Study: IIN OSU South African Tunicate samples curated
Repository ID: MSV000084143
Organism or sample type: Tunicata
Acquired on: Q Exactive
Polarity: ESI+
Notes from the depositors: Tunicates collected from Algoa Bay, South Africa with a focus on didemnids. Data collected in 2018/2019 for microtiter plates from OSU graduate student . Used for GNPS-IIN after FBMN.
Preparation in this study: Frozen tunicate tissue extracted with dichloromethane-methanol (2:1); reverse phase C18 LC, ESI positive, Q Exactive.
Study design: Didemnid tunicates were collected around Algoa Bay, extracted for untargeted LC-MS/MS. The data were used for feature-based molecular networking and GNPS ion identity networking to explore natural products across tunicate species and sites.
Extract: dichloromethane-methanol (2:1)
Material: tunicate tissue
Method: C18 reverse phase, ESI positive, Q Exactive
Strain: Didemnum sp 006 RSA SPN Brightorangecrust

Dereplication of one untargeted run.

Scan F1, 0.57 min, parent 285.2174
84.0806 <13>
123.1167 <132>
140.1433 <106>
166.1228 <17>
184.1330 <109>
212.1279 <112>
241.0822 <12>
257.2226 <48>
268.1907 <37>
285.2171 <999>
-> Ion formula probably C15H29N2O3+.
Annotated peaks: m/z 285.2171 C15H29N2O3+ precursor | m/z 268.1907 C15H26NO3+ (loss of NH3) | m/z 257.2226 C14H29N2O2+ (loss of CO) | m/z 212.1279 C11H18NO3+ (loss of C4H11N) | m/z 184.1330 C10H18NO2+ | m/z 166.1228 C10H16NO+ | m/z 140.1433 C9H18N+ | m/z 123.1167 C9H15+ | m/z 84.0806 C5H10N+

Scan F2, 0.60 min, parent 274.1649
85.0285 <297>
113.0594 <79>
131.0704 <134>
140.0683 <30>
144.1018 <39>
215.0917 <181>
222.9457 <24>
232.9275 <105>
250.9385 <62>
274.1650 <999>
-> acylcarnitine; CAR 6:1;O; C13H23NO5; [M+H]+.
Annotated peaks: m/z 274.1650 C13H24NO5+ precursor | m/z 215.0917 C10H15O5+ (loss of C3H9N) | m/z 144.1018 C7H14NO2+ | m/z 131.0704 C6H11O3+ | m/z 113.0594 C6H9O2+ | m/z 85.0285 C4H5O2+

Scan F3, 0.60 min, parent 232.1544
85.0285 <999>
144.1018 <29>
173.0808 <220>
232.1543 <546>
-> The ion is C11H22NO4+.
Annotated peaks: m/z 232.1543 C11H22NO4+ precursor | m/z 173.0808 C8H13O4+ (loss of C3H9N) | m/z 85.0285 C4H5O2+

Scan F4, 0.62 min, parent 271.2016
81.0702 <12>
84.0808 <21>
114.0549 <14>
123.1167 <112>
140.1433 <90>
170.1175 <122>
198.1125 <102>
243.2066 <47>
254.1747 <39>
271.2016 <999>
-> Likely formula C14H26N2O3 ([M+H]+, ion C14H27N2O3+).
Annotated peaks: m/z 271.2016 C14H27N2O3+ precursor | m/z 254.1747 C14H24NO3+ (loss of NH3) | m/z 243.2066 C13H27N2O2+ (loss of CO) | m/z 198.1125 C10H16NO3+ (loss of C4H11N) | m/z 170.1175 C9H16NO2+ | m/z 140.1433 C9H18N+ | m/z 123.1167 C9H15+ | m/z 114.0549 C5H8NO2+ | m/z 84.0808 C5H10N+ | m/z 81.0702 C6H9+
Structure candidates for C14H26N2O3 [M+H]+, most likely first: CC1(C)CC(N(C=O)CCCC(=O)O)CC(C)(C)N1 (in silico) 0.16 | CC1(C)CC(NC(=O)CCCC(=O)O)CC(C)(C)N1 0.05 | something else 0.79

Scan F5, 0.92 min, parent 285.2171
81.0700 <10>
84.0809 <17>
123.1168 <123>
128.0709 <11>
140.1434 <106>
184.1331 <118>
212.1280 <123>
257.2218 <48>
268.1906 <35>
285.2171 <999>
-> Ion formula probably C15H29N2O3+.
Annotated peaks: m/z 285.2171 C15H29N2O3+ precursor | m/z 268.1906 C15H26NO3+ (loss of NH3) | m/z 257.2218 C14H29N2O2+ (loss of CO) | m/z 212.1280 C11H18NO3+ (loss of C4H11N) | m/z 184.1331 C10H18NO2+ | m/z 140.1434 C9H18N+ | m/z 128.0709 C6H10NO2+ | m/z 123.1168 C9H15+ | m/z 84.0809 C5H10N+ | m/z 81.0700 C6H9+

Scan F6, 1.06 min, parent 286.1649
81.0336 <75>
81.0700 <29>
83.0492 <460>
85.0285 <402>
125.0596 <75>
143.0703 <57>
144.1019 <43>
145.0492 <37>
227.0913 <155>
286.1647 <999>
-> Lipid: CAR 7:2;O (C14H23NO5, [M+H]+).
Annotated peaks: m/z 286.1647 C14H24NO5+ precursor | m/z 227.0913 C11H15O5+ (loss of C3H9N) | m/z 145.0492 C6H9O4+ | m/z 144.1019 C7H14NO2+ | m/z 143.0703 C7H11O3+ | m/z 125.0596 C7H9O2+ | m/z 85.0285 C4H5O2+ | m/z 83.0492 C5H7O+ | m/z 81.0700 C6H9+ | m/z 81.0336 C5H5O+

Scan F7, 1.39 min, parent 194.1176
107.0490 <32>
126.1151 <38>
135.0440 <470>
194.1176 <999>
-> The ion is C11H16NO2+.
Annotated peaks: m/z 194.1176 C11H16NO2+ precursor | m/z 135.0440 C8H7O2+ (loss of C3H9N) | m/z 107.0490 C7H7O+ (loss of C4H9NO)

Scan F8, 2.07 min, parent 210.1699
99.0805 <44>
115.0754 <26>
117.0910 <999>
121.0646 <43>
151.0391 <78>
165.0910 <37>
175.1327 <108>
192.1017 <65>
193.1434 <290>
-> Likely formula C9H20O4 ([M+NH4]+, ion C9H24NO4+). Class: Organooxygen compounds.
Annotated peaks: m/z 193.1434 C9H21O4+ (loss of NH3) | m/z 175.1327 C9H19O3+ (loss of H2O + NH3) | m/z 117.0910 C6H13O2+ (loss of C3H11NO2) | m/z 99.0805 C6H11O+
Structure candidates for C9H20O4 [M+NH4]+, most likely first: 1-[2-(2-hydroxypropoxy)propoxy]propan-2-ol, CC(O)COCC(C)OCC(C)O 0.12 | 3-[3-(3-hydroxypropoxy)propoxy]propan-1-ol, OCCCOCCCOCCCO 0.08 | something else 0.80

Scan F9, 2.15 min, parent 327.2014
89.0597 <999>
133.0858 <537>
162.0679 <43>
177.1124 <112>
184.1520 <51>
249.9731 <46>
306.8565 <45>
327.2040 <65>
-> [M+H]+ of C14H30O8: heptaethylene glycol, OCCOCCOCCOCCOCCOCCOCCO. Class: Organooxygen compounds.
Annotated peaks: m/z 327.2040 C14H31O8+ precursor | m/z 177.1124 C8H17O4+ (*CCOCCOCCOCCO) | m/z 133.0858 C6H13O3+ (*CCOCCOCCO) | m/z 89.0597 C4H9O2+ (*CCOCCO)
Structure candidates for C14H30O8 [M+H]+, most likely first: heptaethylene glycol, OCCOCCOCCOCCOCCOCCOCCO 0.96 | something else 0.04

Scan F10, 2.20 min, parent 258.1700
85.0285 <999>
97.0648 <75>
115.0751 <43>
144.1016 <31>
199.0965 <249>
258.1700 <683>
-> Level 3: CAR 6:1 | C13H23NO4 | [M+H]+.
Annotated peaks: m/z 258.1700 C13H24NO4+ precursor | m/z 199.0965 C10H15O4+ (loss of C3H9N) | m/z 115.0751 C6H11O2+ | m/z 97.0648 C6H9O+ | m/z 85.0285 C4H5O2+

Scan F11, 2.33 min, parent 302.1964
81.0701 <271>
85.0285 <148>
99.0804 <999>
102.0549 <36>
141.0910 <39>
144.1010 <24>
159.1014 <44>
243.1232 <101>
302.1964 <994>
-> The ion is C15H28NO5+.
Annotated peaks: m/z 302.1964 C15H28NO5+ precursor | m/z 243.1232 C12H19O5+ (loss of C3H9N) | m/z 159.1014 C8H15O3+ | m/z 99.0804 C6H11O+ | m/z 85.0285 C4H5O2+ | m/z 81.0701 C6H9+

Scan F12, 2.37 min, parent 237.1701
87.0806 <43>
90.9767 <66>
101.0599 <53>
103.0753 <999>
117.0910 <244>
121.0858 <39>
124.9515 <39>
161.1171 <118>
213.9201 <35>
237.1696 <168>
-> Likely formula C11H24O5 ([M+H]+, ion C11H25O5+). Class: Organooxygen compounds.
Annotated peaks: m/z 237.1696 C11H25O5+ precursor | m/z 161.1171 C8H17O3+ (loss of C3H8O2) | m/z 117.0910 C6H13O2+ | m/z 103.0753 C5H11O2+ | m/z 101.0599 C5H9O2+ | m/z 87.0806 C5H11O+
Structure candidates for C11H24O5 [M+H]+, most likely first: CC(O)COC(C)COC(C)COCCO 0.29 | CC(CO)OCC(C)OCC(C)OCCO (in silico) 0.06 | something else 0.65

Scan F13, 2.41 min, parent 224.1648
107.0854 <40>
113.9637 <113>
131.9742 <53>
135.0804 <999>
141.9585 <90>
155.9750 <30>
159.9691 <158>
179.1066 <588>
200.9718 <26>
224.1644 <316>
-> The ion is C13H22NO2+.
Annotated peaks: m/z 224.1644 C13H22NO2+ precursor | m/z 179.1066 C11H15O2+ (loss of C2H7N) | m/z 135.0804 C9H11O+ (loss of C4H11NO) | m/z 107.0854 C8H11+

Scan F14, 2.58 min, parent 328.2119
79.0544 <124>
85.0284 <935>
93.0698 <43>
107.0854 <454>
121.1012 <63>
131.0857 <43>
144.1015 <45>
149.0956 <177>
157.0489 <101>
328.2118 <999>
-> CAR 10:2;O, C17H29NO5, [M+H]+; acylcarnitine by its class-specific fragments. The places of the oxygens and of any double bond are not determined.
Annotated peaks: m/z 328.2118 C17H30NO5+ precursor | m/z 157.0489 C7H9O4+ | m/z 149.0956 C10H13O+ | m/z 144.1015 C7H14NO2+ | m/z 131.0857 C10H11+ | m/z 121.1012 C9H13+ | m/z 107.0854 C8H11+ | m/z 93.0698 C7H9+ | m/z 85.0284 C4H5O2+ | m/z 79.0544 C6H7+

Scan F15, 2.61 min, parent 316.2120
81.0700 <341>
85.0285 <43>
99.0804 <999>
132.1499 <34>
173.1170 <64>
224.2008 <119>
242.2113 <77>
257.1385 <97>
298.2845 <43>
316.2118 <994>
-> The ion is C16H30NO5+.
Annotated peaks: m/z 316.2118 C16H30NO5+ precursor | m/z 257.1385 C13H21O5+ (loss of C3H9N) | m/z 242.2113 C14H28NO2+ (loss of C2H2O3) | m/z 224.2008 C14H26NO+ (loss of C2H4O4) | m/z 173.1170 C9H17O3+ | m/z 99.0804 C6H11O+ | m/z 85.0285 C4H5O2+ | m/z 81.0700 C6H9+

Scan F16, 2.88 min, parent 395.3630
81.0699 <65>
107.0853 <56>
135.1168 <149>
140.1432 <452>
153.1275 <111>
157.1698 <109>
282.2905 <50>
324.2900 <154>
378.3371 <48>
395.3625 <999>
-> The ion is C24H47N2O2+.
Annotated peaks: m/z 395.3625 C24H47N2O2+ precursor | m/z 378.3371 C24H44NO2+ (loss of NH3) | m/z 324.2900 C20H38NO2+ (loss of C4H9N) | m/z 157.1698 C9H21N2+ | m/z 153.1275 C10H17O+ | m/z 140.1432 C9H18N+ | m/z 135.1168 C10H15+ | m/z 107.0853 C8H11+ | m/z 81.0699 C6H9+

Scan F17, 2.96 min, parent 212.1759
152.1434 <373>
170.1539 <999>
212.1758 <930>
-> Likely formula C11H21N3O ([M+H]+, ion C11H22N3O+).
Annotated peaks: m/z 212.1758 C11H22N3O+ precursor | m/z 170.1539 C10H20NO+ (loss of CH2N2) | m/z 152.1434 C10H18N+ (loss of CH4N2O)

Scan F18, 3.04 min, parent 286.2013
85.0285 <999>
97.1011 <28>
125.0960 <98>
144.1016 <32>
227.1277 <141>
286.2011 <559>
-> The ion is C15H28NO4+. Class: Fatty Acyls.
Annotated peaks: m/z 286.2011 C15H28NO4+ precursor | m/z 227.1277 C12H19O4+ (loss of C3H9N) | m/z 125.0960 C8H13O+ | m/z 85.0285 C4H5O2+

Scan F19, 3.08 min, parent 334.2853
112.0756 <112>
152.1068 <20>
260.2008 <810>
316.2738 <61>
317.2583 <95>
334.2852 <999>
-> The ion is C20H36N3O+.
Annotated peaks: m/z 334.2852 C20H36N3O+ precursor | m/z 317.2583 C20H33N2O+ (loss of NH3) | m/z 316.2738 C20H34N3+ (loss of H2O) | m/z 260.2008 C17H26NO+ (loss of C3H10N2) | m/z 112.0756 C6H10NO+

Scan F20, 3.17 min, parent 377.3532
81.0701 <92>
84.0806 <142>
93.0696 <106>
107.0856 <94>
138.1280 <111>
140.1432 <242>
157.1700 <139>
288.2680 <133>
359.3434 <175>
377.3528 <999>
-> Likely formula C24H44N2O ([M+H]+, ion C24H45N2O+).
Annotated peaks: m/z 377.3528 C24H45N2O+ precursor | m/z 359.3434 C24H43N2+ (loss of H2O) | m/z 288.2680 C20H34N+ (loss of C4H11NO) | m/z 157.1700 C9H21N2+ | m/z 140.1432 C9H18N+ | m/z 138.1280 C9H16N+ | m/z 107.0856 C8H11+ | m/z 93.0696 C7H9+ | m/z 84.0806 C5H10N+ | m/z 81.0701 C6H9+

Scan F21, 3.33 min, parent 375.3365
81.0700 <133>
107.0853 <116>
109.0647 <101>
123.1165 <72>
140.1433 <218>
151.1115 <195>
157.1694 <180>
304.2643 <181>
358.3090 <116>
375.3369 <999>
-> Likely formula C24H42N2O ([M+H]+, ion C24H43N2O+).
Annotated peaks: m/z 375.3369 C24H43N2O+ precursor | m/z 358.3090 C24H40NO+ (loss of NH3) | m/z 304.2643 C20H34NO+ (loss of C4H9N) | m/z 157.1694 C9H21N2+ | m/z 151.1115 C10H15O+ | m/z 140.1433 C9H18N+ | m/z 123.1165 C9H15+ | m/z 109.0647 C7H9O+ | m/z 107.0853 C8H11+ | m/z 81.0700 C6H9+

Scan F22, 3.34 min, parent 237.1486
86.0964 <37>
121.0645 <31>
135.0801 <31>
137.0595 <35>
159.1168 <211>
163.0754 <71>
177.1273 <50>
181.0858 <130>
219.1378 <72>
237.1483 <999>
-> The ion is best explained as C14H21O3+.
Annotated peaks: m/z 237.1483 C14H21O3+ precursor | m/z 219.1378 C14H19O2+ (loss of H2O) | m/z 181.0858 C10H13O3+ (loss of C4H8) | m/z 177.1273 C12H17O+ (loss of C2H4O2) | m/z 163.0754 C10H11O2+ (loss of C4H10O) | m/z 159.1168 C12H15+ (loss of C2H6O3) | m/z 137.0595 C8H9O2+ | m/z 135.0801 C9H11O+ | m/z 121.0645 C8H9O+

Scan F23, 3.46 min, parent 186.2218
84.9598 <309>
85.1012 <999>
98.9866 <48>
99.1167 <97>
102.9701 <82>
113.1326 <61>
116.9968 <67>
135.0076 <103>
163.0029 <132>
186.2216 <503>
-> The ion is C12H28N+. Class: Organonitrogen compounds.
Annotated peaks: m/z 186.2216 C12H28N+ precursor | m/z 113.1326 C8H17+ (loss of C4H11N) | m/z 99.1167 C7H15+ (loss of C5H13N) | m/z 85.1012 C6H13+

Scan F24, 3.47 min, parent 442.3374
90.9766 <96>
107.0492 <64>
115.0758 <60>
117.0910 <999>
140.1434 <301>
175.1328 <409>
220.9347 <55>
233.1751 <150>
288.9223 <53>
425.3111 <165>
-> The ion is C21H48NO8+. Class: Organooxygen compounds.
Annotated peaks: m/z 425.3111 C21H45O8+ (loss of NH3) | m/z 233.1751 C12H25O4+ | m/z 175.1328 C9H19O3+ | m/z 117.0910 C6H13O2+ | m/z 115.0758 C6H11O2+ | m/z 107.0492 C7H7O+

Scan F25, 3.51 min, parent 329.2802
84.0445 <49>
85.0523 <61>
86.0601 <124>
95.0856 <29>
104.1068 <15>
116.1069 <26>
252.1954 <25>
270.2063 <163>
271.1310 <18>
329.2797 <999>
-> The ion is C18H37N2O3+.
Annotated peaks: m/z 329.2797 C18H37N2O3+ precursor | m/z 270.2063 C15H28NO3+ (loss of C3H9N) | m/z 252.1954 C15H26NO2+ (loss of C3H11NO) | m/z 116.1069 C6H14NO+ | m/z 104.1068 C5H14NO+ | m/z 95.0856 C7H11+ | m/z 86.0601 C4H8NO+ | m/z 84.0445 C4H6NO+

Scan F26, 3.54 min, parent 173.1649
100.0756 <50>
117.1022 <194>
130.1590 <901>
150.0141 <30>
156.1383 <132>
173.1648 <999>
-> Likely formula C9H20N2O ([M+H]+, ion C9H21N2O+). Class: Organic carbonic acids and derivatives.
Annotated peaks: m/z 173.1648 C9H21N2O+ precursor | m/z 156.1383 C9H18NO+ (loss of NH3) | m/z 130.1590 C8H20N+ (loss of HNCO) | m/z 117.1022 C5H13N2O+ (loss of C4H8) | m/z 100.0756 C5H10NO+ (loss of C4H11N)
Structure candidates for C9H20N2O [M+H]+, most likely first: 1,1-dibutylurea, CCCCN(CCCC)C(N)=O 0.46 | something else 0.54

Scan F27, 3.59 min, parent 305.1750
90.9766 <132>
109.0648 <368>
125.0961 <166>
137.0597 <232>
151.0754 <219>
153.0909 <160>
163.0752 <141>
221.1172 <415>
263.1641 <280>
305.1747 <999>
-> The ion is C18H25O4+.
Annotated peaks: m/z 305.1747 C18H25O4+ precursor | m/z 263.1641 C16H23O3+ (loss of C2H2O) | m/z 221.1172 C13H17O3+ (loss of C5H8O) | m/z 163.0752 C10H11O2+ | m/z 153.0909 C9H13O2+ | m/z 151.0754 C9H11O2+ | m/z 137.0597 C8H9O2+ | m/z 125.0961 C8H13O+ | m/z 109.0648 C7H9O+

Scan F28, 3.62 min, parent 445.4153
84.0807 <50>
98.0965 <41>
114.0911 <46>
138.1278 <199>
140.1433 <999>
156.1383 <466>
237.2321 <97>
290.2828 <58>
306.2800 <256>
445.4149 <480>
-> Likely formula C29H52N2O ([M+H]+, ion C29H53N2O+).
Annotated peaks: m/z 445.4149 C29H53N2O+ precursor | m/z 306.2800 C20H36NO+ | m/z 290.2828 C20H36N+ | m/z 237.2321 C15H29N2+ | m/z 156.1383 C9H18NO+ | m/z 140.1433 C9H18N+ | m/z 138.1278 C9H16N+ | m/z 114.0911 C6H12NO+ | m/z 98.0965 C6H12N+ | m/z 84.0807 C5H10N+
Structure candidates for C29H52N2O [M+H]+, most likely first: CC(C)=CCNCCCCN(CC=C(C)C)CC1C(C)=CCC2C(C)(C)C(O)CCC12C 0.36 | something else 0.64

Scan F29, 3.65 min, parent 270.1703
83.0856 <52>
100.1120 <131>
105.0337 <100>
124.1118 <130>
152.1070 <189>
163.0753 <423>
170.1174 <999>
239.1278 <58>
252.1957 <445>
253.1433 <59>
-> The ion is C14H24NO4+.
Annotated peaks: m/z 253.1433 C14H21O4+ (loss of NH3) | m/z 239.1278 C13H19O4+ (loss of CH5N) | m/z 170.1174 C9H16NO2+ | m/z 152.1070 C9H14NO+ | m/z 105.0337 C7H5O+ | m/z 83.0856 C6H11+

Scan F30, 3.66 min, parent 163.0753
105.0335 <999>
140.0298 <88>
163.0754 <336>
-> Likely formula C10H10O2 ([M+H]+, ion C10H11O2+).
Annotated peaks: m/z 163.0754 C10H11O2+ precursor | m/z 105.0335 C7H5O+ (loss of C3H6O)
Structure candidates for C10H10O2 [M+H]+, most likely first: Allyl benzoate, C=CCOC(=O)c1ccccc1 0.37 | Benzoylacetone, CC(=O)CC(=O)c1ccccc1 0.20 | 1-(7-methoxycyclohepta-1,3,4,6-tetraen-1-yl)ethanone, COC1=CC=C=CC=C1C(C)=O 0.14 | something else 0.29
